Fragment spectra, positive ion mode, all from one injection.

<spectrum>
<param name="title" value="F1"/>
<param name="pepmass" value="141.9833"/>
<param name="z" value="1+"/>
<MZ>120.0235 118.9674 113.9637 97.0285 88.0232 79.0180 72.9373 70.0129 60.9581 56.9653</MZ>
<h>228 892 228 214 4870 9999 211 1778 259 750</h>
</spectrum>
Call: Unassigned. RT = 354 s

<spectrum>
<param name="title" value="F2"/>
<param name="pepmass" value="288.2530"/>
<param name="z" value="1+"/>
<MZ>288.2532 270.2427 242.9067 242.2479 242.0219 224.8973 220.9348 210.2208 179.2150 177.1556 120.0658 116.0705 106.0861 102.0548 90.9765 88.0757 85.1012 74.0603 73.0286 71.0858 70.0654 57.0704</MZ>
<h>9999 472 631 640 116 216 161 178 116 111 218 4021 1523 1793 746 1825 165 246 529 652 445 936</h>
<label>"C16H34NO3+ precursor" "C16H32NO2+ loss of H2O" "" "C15H32NO+ loss of CH2O2" "" "" "" "C14H28N+ loss of C2H6O3" "" "" "C4H10NO3+ loss of C12H24" "C5H10NO2+ loss of C11H24O" "C4H12NO2+ loss of C12H22O" "C4H8NO2+ loss of C12H26O" "" "C4H10NO+" "C6H13+" "C3H8NO+" "C3H5O2+" "C5H11+" "C4H8N+" "C4H9+"</label>
</spectrum>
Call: C16H34NO3+; most likely C16H33NO3 as [M+H]+. No structure assigned. Class: Carboxylic acids and derivatives. RT = 355 s

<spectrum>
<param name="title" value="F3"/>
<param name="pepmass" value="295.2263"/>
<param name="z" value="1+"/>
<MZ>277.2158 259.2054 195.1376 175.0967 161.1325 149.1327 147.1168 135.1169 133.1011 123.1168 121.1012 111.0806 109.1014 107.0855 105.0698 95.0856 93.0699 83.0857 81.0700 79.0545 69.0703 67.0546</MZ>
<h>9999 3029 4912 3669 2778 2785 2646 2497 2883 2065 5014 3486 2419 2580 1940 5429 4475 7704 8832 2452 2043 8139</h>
<label>"C18H29O2+ loss of H2O" "C18H27O+ loss of 2 H2O" "C12H19O2+ loss of C6H12O" "" "C12H17+ loss of C6H14O3" "C11H17+ loss of C7H14O3" "C11H15+ loss of C7H16O3" "C10H15+ loss of C8H16O3" "C10H13+ loss of C8H18O3" "C9H15+ loss of C9H16O3" "C9H13+ loss of C9H18O3" "C7H11O+ loss of C11H20O2" "C8H13+ loss of C10H18O3" "C8H11+ loss of C10H20O3" "C8H9+ loss of C10H22O3" "C7H11+" "C7H9+" "C6H11+" "C6H9+" "C6H7+" "C5H9+" "C5H7+"</label>
</spectrum>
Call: Composition C18H31O3+; not identified further. RT = 355 s

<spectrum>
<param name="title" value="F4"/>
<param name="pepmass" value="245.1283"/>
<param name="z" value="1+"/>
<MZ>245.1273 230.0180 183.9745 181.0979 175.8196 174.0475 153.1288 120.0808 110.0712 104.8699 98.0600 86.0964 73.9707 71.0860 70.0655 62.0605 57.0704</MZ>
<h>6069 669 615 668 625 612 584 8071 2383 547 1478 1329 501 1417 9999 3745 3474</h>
<label>"C14H17N2O2+ precursor" "" "" "C9H13N2O2+ loss of C5H4" "" "" "" "C8H10N+ loss of C6H7NO2" "" "" "C5H8NO+ loss of C9H9NO" "C5H12N+ loss of C9H5NO2" "" "C5H11+ loss of C9H6N2O2" "C4H8N+ loss of C10H9NO2" "C2H8NO+ loss of C12H9NO" "C4H9+ loss of C10H8N2O2"</label>
</spectrum>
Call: Composition C14H17N2O2+; not identified further. Class: Carboxylic acids and derivatives. RT = 356 s

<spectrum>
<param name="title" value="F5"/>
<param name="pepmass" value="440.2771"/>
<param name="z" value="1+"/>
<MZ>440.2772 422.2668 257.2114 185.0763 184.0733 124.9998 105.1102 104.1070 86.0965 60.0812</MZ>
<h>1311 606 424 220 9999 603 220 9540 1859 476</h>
<label>"C20H43NO7P+ precursor" "C20H41NO6P+ loss of H2O" "C15H29O3+ loss of C5H14NO4P" "" "C5H15NO4P+" "C2H6O4P+" "" "C5H14NO+" "C5H12N+" "C3H10N+"</label>
</spectrum>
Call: LPC 12:0, C20H42NO7P, [M+H]+; lysophosphatidylcholine by its class-specific fragments. RT = 357 s

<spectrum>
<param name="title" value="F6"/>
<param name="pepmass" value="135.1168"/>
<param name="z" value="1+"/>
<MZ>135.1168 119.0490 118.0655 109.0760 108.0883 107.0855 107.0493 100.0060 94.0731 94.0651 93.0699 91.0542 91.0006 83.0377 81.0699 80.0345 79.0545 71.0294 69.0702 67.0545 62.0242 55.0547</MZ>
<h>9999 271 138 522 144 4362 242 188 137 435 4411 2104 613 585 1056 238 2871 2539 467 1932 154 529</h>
<label>"C10H15+ precursor" "" "" "" "" "C8H11+ loss of C2H4" "" "" "" "" "C7H9+ loss of C3H6" "C7H7+ loss of C3H8" "" "" "C6H9+ loss of C4H6" "" "C6H7+ loss of C4H8" "" "C5H9+ loss of C5H6" "C5H7+ loss of C5H8" "" "C4H7+ loss of C6H8"</label>
</spectrum>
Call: Composition C10H15+; not identified further. RT = 360 s

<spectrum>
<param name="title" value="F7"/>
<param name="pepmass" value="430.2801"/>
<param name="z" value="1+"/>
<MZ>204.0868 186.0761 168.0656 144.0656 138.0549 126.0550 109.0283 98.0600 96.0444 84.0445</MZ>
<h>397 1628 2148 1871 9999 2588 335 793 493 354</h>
<label>"" "C8H12NO4+" "C8H10NO3+" "C6H10NO3+" "C7H8NO2+" "C6H8NO2+" "" "C5H8NO+" "C5H6NO+" ""</label>
</spectrum>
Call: Composition C22H40NO7+; not identified further. Class: Organooxygen compounds. RT = 360 s.
Ranked candidates for C22H41NO8 [M+H-H2O]+: CCCCCCCCCCCC(O)CC(=O)OC1C(O)C(CO)OC(O)C1NC(C)=O: 9% | none of these: 91%

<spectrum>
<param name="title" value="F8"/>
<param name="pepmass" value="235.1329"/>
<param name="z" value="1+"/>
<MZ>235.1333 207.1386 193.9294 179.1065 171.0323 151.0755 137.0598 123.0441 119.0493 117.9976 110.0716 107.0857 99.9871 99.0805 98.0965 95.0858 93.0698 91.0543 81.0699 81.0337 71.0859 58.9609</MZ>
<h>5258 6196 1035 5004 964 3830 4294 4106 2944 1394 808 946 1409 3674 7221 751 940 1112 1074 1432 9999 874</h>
<label>"C14H19O3+ precursor" "C13H19O2+ loss of CO" "" "C11H15O2+ loss of C3H4O" "" "C9H11O2+ loss of C5H8O" "C8H9O2+ loss of C6H10O" "C7H7O2+ loss of C7H12O" "C8H7O+ loss of C6H12O2" "" "" "C8H11+ loss of C6H8O3" "" "C6H11O+ loss of C8H8O2" "" "C7H11+ loss of C7H8O3" "C7H9+ loss of C7H10O3" "C7H7+ loss of C7H12O3" "C6H9+ loss of C8H10O3" "C5H5O+ loss of C9H14O2" "C5H11+ loss of C9H8O3" ""</label>
</spectrum>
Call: Composition C14H19O3+; not identified further. RT = 362 s

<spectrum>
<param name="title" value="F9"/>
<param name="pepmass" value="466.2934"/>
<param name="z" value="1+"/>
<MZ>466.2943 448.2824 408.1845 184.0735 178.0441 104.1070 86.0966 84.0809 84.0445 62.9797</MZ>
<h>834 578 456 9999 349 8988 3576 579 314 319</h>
<label>"C22H45NO7P+ precursor" "C22H43NO6P+ loss of H2O" "" "C5H15NO4P+" "" "C5H14NO+" "C5H12N+" "C5H10N+" "" ""</label>
</spectrum>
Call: Level 3: LPC 14:1 | C22H44NO7P | [M+H]+. RT = 369 s

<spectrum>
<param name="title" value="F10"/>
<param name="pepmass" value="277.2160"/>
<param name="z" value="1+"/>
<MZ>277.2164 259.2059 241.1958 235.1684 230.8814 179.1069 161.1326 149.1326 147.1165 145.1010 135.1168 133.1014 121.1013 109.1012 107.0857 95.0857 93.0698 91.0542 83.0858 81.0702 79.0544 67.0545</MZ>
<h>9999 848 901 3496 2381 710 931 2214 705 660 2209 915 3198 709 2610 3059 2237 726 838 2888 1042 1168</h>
<label>"C18H29O2+ precursor" "C18H27O+ loss of H2O" "C18H25+ loss of 2 H2O" "C15H23O2+ loss of C3H6" "" "C11H15O2+ loss of C7H14" "C12H17+ loss of C6H12O2" "C11H17+ loss of C7H12O2" "C11H15+ loss of C7H14O2" "C11H13+ loss of C7H16O2" "C10H15+ loss of C8H14O2" "C10H13+ loss of C8H16O2" "C9H13+ loss of C9H16O2" "C8H13+ loss of C10H16O2" "C8H11+ loss of C10H18O2" "C7H11+ loss of C11H18O2" "C7H9+ loss of C11H20O2" "C7H7+ loss of C11H22O2" "C6H11+ loss of C12H18O2" "C6H9+ loss of C12H20O2" "C6H7+ loss of C12H22O2" "C5H7+"</label>
</spectrum>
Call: Level 4: C18H29O2+. RT = 372 s

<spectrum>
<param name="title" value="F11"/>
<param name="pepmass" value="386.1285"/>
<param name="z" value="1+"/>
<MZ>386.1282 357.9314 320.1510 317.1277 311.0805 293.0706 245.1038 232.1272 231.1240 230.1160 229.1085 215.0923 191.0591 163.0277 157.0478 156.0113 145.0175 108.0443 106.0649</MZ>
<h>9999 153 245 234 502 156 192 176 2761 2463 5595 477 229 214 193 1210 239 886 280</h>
<label>"C18H20N5O3S+ precursor" "" "" "" "" "C12H13N4O3S+ loss of C6H7N" "" "" "C12H15N4O+ loss of C6H5NO2S" "C12H14N4O+•" "C12H13N4O+ loss of C6H7NO2S" "C11H11N4O+ loss of C7H9NO2S" "" "" "" "C6H6NO2S+" "" "C6H6NO+" "C7H8N+"</label>
</spectrum>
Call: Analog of Sulfapyrazole (Cc1cc(NS(=O)(=O)c2ccc(N)cc2)n(-c2ccccc2)n1); mass difference +57.0215, +C2H3NO. Formula C18H19N5O3S, [M+H]+. The scaffold is a hypothesis. RT = 374 s

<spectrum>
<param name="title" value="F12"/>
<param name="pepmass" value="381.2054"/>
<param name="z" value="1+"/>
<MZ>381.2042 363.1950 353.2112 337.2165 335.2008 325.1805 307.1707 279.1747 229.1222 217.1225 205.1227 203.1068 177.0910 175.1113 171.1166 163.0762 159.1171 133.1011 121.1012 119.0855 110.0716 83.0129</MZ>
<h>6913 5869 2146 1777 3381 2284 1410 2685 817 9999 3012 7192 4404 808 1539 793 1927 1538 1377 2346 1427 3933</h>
<label>"C24H29O4+ precursor" "C24H27O3+ loss of H2O" "C23H29O3+ loss of CO" "C23H29O2+ loss of CO2" "C23H27O2+ loss of CH2O2" "C21H25O3+ loss of C3H4O" "C21H23O2+ loss of C3H6O2" "C20H23O+ loss of C4H6O3" "C15H17O2+ loss of C9H12O2" "C14H17O2+ loss of C10H12O2" "C13H17O2+ loss of C11H12O2" "C13H15O2+ loss of C11H14O2" "C11H13O2+" "C12H15O+" "C13H15+" "C10H11O2+" "C12H15+" "C10H13+" "C9H13+" "C9H11+" "" "C4H3O2+"</label>
</spectrum>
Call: Composition C24H29O4+; not identified further. RT = 375 s

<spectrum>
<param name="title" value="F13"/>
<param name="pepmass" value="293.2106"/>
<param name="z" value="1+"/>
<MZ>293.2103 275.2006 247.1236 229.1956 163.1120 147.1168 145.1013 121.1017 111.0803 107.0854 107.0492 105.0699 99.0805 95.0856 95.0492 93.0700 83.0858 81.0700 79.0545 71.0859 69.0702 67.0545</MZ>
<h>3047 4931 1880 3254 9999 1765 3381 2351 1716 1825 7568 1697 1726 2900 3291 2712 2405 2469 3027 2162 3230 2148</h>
<label>"C18H29O3+ precursor" "C18H27O2+ loss of H2O" "" "C17H25+ loss of CH2O2 + H2O" "C11H15O+ loss of C7H14O2" "C11H15+ loss of C7H14O3" "C11H13+ loss of C7H16O3" "C9H13+ loss of C9H16O3" "C7H11O+ loss of C11H18O2" "C8H11+ loss of C10H18O3" "C7H7O+ loss of C11H22O2" "C8H9+ loss of C10H20O3" "C6H11O+ loss of C12H18O2" "C7H11+ loss of C11H18O3" "C6H7O+ loss of C12H22O2" "C7H9+" "C6H11+" "C6H9+" "C6H7+" "C5H11+" "C5H9+" "C5H7+"</label>
</spectrum>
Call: The ion is best explained as C18H29O3+. RT = 377 s

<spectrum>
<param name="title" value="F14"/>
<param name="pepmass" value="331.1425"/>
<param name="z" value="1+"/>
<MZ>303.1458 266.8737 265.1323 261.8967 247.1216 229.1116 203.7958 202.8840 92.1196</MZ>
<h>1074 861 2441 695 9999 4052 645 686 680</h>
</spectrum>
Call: No annotation. RT = 377 s

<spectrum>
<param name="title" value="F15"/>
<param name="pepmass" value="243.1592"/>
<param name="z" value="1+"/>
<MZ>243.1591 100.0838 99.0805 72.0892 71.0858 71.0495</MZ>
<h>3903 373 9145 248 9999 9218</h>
<label>"C13H23O4+ precursor" "" "C6H11O+ loss of C7H12O3" "" "C5H11+ loss of C8H12O4" "C4H7O+ loss of C9H16O3"</label>
</spectrum>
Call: Composition C13H23O4+; not identified further. RT = 377 s.
Ranked candidates for C13H24O5 [M+H-H2O]+: (3-butanoyloxy-2-hydroxypropyl) hexanoate, CCCCCC(=O)OCC(O)COC(=O)CCC: 12% | (1-butanoyloxy-3-hydroxypropan-2-yl) hexanoate, CCCCCC(=O)OC(CO)COC(=O)CCC (in silico): 4% | none of these: 84%

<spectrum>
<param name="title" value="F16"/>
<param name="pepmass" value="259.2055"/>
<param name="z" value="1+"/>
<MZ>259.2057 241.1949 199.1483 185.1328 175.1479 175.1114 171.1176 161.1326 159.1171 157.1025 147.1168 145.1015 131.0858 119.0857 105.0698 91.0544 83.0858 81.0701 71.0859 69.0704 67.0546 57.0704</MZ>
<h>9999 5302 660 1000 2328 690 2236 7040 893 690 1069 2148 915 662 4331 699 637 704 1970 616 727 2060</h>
<label>"C18H27O+ precursor" "C18H25+ loss of H2O" "C15H19+ loss of C3H8O" "C14H17+ loss of C4H10O" "C13H19+ loss of C5H8O" "C12H15O+ loss of C6H12" "C13H15+ loss of C5H12O" "C12H17+ loss of C6H10O" "C12H15+ loss of C6H12O" "" "C11H15+ loss of C7H12O" "C11H13+ loss of C7H14O" "C10H11+ loss of C8H16O" "C9H11+ loss of C9H16O" "C8H9+ loss of C10H18O" "C7H7+ loss of C11H20O" "C6H11+ loss of C12H16O" "C6H9+ loss of C12H18O" "C5H11+ loss of C13H16O" "C5H9+ loss of C13H18O" "C5H7+ loss of C13H20O" "C4H9+"</label>
</spectrum>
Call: Composition C18H27O+; not identified further. Class: Fatty Acyls. RT = 381 s

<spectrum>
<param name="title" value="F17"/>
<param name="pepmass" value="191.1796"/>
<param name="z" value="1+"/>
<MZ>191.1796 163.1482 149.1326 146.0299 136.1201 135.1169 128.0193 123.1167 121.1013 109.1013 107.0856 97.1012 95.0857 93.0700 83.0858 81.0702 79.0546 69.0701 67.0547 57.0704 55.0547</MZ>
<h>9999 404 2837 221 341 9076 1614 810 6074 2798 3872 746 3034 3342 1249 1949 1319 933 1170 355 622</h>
<label>"C14H23+ precursor" "C12H19+ loss of C2H4" "C11H17+ loss of C3H6" "" "" "C10H15+ loss of C4H8" "" "C9H15+ loss of C5H8" "C9H13+ loss of C5H10" "C8H13+ loss of C6H10" "C8H11+ loss of C6H12" "C7H13+ loss of C7H10" "C7H11+ loss of C7H12" "C7H9+ loss of C7H14" "C6H11+ loss of C8H12" "C6H9+ loss of C8H14" "C6H7+ loss of C8H16" "C5H9+ loss of C9H14" "C5H7+ loss of C9H16" "" "C4H7+ loss of C10H16"</label>
</spectrum>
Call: Composition C14H23+; not identified further. RT = 384 s

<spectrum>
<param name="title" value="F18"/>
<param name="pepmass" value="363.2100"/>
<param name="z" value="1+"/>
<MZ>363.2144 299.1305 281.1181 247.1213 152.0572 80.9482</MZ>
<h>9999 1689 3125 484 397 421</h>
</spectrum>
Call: Unassigned. RT = 384 s

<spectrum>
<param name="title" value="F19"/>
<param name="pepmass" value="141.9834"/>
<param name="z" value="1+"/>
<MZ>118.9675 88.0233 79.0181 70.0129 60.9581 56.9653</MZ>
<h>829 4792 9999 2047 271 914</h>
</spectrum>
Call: Unknown. RT = 385 s

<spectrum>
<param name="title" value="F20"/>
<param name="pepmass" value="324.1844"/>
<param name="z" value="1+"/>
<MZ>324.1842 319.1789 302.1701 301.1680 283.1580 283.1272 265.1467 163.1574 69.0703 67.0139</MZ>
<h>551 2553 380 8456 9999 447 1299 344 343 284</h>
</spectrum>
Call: Unassigned. RT = 385 s

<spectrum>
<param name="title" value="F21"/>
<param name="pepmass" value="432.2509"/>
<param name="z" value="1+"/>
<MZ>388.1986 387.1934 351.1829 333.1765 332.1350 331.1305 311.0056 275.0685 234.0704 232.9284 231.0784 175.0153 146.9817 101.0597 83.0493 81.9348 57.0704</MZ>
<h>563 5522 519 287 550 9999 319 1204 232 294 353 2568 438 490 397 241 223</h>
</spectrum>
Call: Not annotated. RT = 388 s

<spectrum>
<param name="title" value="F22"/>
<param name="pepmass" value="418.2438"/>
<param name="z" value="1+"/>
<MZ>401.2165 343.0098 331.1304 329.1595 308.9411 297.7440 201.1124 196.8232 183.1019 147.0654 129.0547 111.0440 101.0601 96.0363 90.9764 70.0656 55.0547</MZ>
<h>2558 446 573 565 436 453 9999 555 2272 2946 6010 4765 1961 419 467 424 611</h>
<label>"C20H33O8+ loss of NH3" "" "" "" "" "" "C10H17O4+" "" "C10H15O3+" "C6H11O4+" "C6H9O3+" "C6H7O2+" "C5H9O2+" "" "" "" "C4H7+"</label>
</spectrum>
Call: Tentative: (AA-BD)2 cylic (C20H32O8, [M+NH4]+), O=C1CCCCC(=O)OCCCCOC(=O)CCCCC(=O)OCCCCO1, or a close isomer. RT = 391 s

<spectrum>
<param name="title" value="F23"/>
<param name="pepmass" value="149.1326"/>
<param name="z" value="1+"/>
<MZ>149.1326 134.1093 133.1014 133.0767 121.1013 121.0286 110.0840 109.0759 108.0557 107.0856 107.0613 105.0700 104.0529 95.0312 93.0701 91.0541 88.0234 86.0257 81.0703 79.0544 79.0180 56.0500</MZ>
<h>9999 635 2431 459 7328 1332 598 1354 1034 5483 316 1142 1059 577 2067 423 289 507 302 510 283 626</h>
<label>"C11H17+ precursor" "" "C10H13+ loss of CH4" "" "C9H13+ loss of C2H4" "" "" "" "" "C8H11+ loss of C3H6" "" "C8H9+ loss of C3H8" "" "" "C7H9+ loss of C4H8" "C7H7+ loss of C4H10" "" "" "C6H9+ loss of C5H8" "C6H7+ loss of C5H10" "" ""</label>
</spectrum>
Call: Composition C11H17+; not identified further. RT = 391 s

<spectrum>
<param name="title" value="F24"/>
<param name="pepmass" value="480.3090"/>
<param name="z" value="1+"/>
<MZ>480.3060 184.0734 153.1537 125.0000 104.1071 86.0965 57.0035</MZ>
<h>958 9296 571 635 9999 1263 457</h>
<label>"C23H47NO7P+ precursor" "C5H15NO4P+" "" "C2H6O4P+" "C5H14NO+" "C5H12N+" ""</label>
</spectrum>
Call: Lipid: LPC 15:1 (C23H46NO7P, [M+H]+). The chain is known only by its carbons and double bonds. RT = 392 s

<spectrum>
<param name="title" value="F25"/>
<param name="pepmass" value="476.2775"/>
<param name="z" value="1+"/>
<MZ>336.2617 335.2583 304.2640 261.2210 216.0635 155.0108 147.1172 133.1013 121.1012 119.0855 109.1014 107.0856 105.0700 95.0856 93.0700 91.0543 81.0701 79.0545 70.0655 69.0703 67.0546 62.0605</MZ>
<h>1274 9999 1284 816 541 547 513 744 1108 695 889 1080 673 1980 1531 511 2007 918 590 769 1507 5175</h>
<label>"" "C21H35O3+ loss of C2H8NO4P" "C20H34NO+ loss of C3H9O6P" "C18H29O+" "C5H15NO6P+" "C3H8O5P+" "C11H15+" "C10H13+" "C9H13+" "C9H11+" "C8H13+" "C8H11+" "C8H9+" "C7H11+" "C7H9+" "C7H7+" "C6H9+" "C6H7+" "C4H8N+" "C5H9+" "C5H7+" "C2H8NO+"</label>
</spectrum>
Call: LPE 18:3, C23H42NO7P, [M+H]+; lysophosphatidylethanolamine by its class-specific fragments. The chain is known only by its carbons and double bonds. RT = 392 s

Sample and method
Organism or sample type: Escherichia coli
MS platform: Q Exactive
Preparation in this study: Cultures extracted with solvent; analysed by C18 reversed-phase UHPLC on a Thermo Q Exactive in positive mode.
Method: C18 RP-UHPLC positive, Q Exactive
Dataset: cheese cultures - Jan 2018
Repository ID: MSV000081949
